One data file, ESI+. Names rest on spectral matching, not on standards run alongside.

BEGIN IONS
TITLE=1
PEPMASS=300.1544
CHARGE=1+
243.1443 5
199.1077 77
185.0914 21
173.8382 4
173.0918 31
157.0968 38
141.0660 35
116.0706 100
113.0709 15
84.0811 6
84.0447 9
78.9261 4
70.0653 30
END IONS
Ion C13H22N3O5+, likely [M+H]+ of C13H21N3O5; structure open. Confidence 0.85. tR 119 s.
Peak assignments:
  70.0653: C4H8N+
  84.0447: C4H6NO+
  84.0811: C5H10N+
  113.0709: C5H9N2O+
  116.0706: C5H10NO2+
  141.0660: C6H9N2O2+
  157.0968: C7H13N2O2+
  173.0918: C7H13N2O3+
  185.0914: C8H13N2O3+
  199.1077: C9H15N2O3+
Structure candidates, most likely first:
  Thr-Thr-Pro, CC(O)C(N)C(=O)NC(C(=O)N1CCCC1C(=O)O)C(C)O as [M+H-H2O]+ (15%)
  CC=C(N)C(=O)NC(C(=O)N1CCCC1C(=O)O)C(C)O as [M+H]+ (in silico) (4%)
  not listed (81%)

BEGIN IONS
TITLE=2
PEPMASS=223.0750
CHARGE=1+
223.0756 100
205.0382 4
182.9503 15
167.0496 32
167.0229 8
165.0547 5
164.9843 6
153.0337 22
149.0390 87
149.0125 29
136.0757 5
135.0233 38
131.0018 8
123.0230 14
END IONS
Composition C10H16NaO2S+; not identified further. This ion alone may not settle the call. Confidence 0.90. tR 60 s.
Peak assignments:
  123.0230: C5H8NaS+
  135.0233: C6H8NaS+
  149.0390: C7H10NaS+
  153.0337: C6H10NaOS+
  167.0496: C7H12NaOS+
  223.0756: precursor

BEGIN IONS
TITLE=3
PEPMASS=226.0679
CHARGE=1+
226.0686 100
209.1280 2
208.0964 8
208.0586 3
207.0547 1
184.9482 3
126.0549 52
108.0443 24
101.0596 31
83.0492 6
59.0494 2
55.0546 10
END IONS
Composition C8H13NNaO5+; not identified further. This ion alone may not settle the call. Confidence 0.92. tR 45 s.
Peak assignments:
  55.0546: C4H7+
  83.0492: C5H7O+
  101.0596: C5H9O2+
  108.0443: C6H6NO+
  126.0549: C6H8NO2+
  208.0586: C8H11NNaO4+
  226.0686: precursor

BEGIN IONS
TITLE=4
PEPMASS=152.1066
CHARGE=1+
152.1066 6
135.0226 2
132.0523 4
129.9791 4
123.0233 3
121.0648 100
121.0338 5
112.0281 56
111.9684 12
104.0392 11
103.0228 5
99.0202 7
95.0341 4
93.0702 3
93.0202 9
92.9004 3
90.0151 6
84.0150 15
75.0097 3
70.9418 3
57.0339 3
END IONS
Composition C9H14NO+; not identified further. Confidence 0.99. tR 95 s.
Peak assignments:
  121.0648: C8H9O+
  152.1066: precursor

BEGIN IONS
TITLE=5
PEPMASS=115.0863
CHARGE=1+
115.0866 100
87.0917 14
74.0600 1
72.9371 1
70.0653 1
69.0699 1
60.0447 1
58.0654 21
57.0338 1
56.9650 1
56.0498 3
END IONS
Composition C5H11N2O+; not identified further. May be an in-source fragment. Confidence 1.00. tR 91 s.
Peak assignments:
  56.0498: C3H6N+
  57.0338: C3H5O+
  58.0654: C3H8N+
  74.0600: C3H8NO+
  87.0917: C4H11N2+
  115.0866: precursor

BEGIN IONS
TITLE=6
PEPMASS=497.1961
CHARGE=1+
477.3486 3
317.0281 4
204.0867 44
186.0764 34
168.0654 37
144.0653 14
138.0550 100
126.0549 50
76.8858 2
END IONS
C19H32N2O13, seen as [M+H]+. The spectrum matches (NAG)(NAM)-None, O1C(O)C(NC(C)=O)C(OC(C)C(=O)O)C(OC2OC(CO)C(O)C(O)C2NC(C)=O)C1CO (MSI level 2). tR 108 s.
Peak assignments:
  126.0549: C6H8NO2+
  138.0550: C7H8NO2+
  144.0653: C6H10NO3+
  168.0654: C8H10NO3+
  186.0764: C8H12NO4+
  204.0867: C8H14NO5+ HexNAc oxonium

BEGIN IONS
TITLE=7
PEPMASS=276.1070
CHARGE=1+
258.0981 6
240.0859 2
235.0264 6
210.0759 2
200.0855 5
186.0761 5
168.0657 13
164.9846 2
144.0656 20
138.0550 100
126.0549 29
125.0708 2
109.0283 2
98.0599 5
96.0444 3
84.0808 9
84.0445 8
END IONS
Composition C11H18NO7+; not identified further. Class: Organooxygen compounds. Confidence 1.00. tR 93 s.
Peak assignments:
  84.0445: C4H6NO+
  84.0808: C5H10N+
  98.0599: C5H8NO+
  126.0549: C6H8NO2+
  138.0550: C7H8NO2+
  144.0656: C6H10NO3+
  168.0657: C8H10NO3+
  186.0761: C8H12NO4+

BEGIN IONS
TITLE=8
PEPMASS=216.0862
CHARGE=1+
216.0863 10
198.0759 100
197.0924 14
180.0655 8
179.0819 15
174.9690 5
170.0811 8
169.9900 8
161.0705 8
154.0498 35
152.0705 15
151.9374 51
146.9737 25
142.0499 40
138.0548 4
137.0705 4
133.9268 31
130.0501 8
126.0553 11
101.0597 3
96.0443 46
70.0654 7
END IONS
Ion C9H14NO5+, likely [M+H]+ of C9H13NO5; structure open. Confidence 0.95. tR 98 s.
Peak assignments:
  70.0654: C4H8N+
  96.0443: C5H6NO+
  126.0553: C6H8NO2+
  130.0501: C5H8NO3+
  142.0499: C6H8NO3+
  152.0705: C8H10NO2+
  154.0498: C7H8NO3+
  170.0811: C8H12NO3+
  180.0655: C9H10NO3+
  198.0759: C9H12NO4+
  216.0863: precursor
Structure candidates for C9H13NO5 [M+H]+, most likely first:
  O=C1C2CCC(O2)C(=O)N1CC(O)CO (38%)
  O=C1C2CCC(O2)C(=O)N1C(CO)CO (7%)
  CC1CC(=O)N(C(C(=O)O)C(C)O)C1=O (4%)
  not listed (51%)

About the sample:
Organism or sample type: Mandrillus sphinx
Instrument: Q Exactive
Material: feces
Extract: 50% methanol
Method: LC-MS/MS, Q Exactive, DDA
Dataset: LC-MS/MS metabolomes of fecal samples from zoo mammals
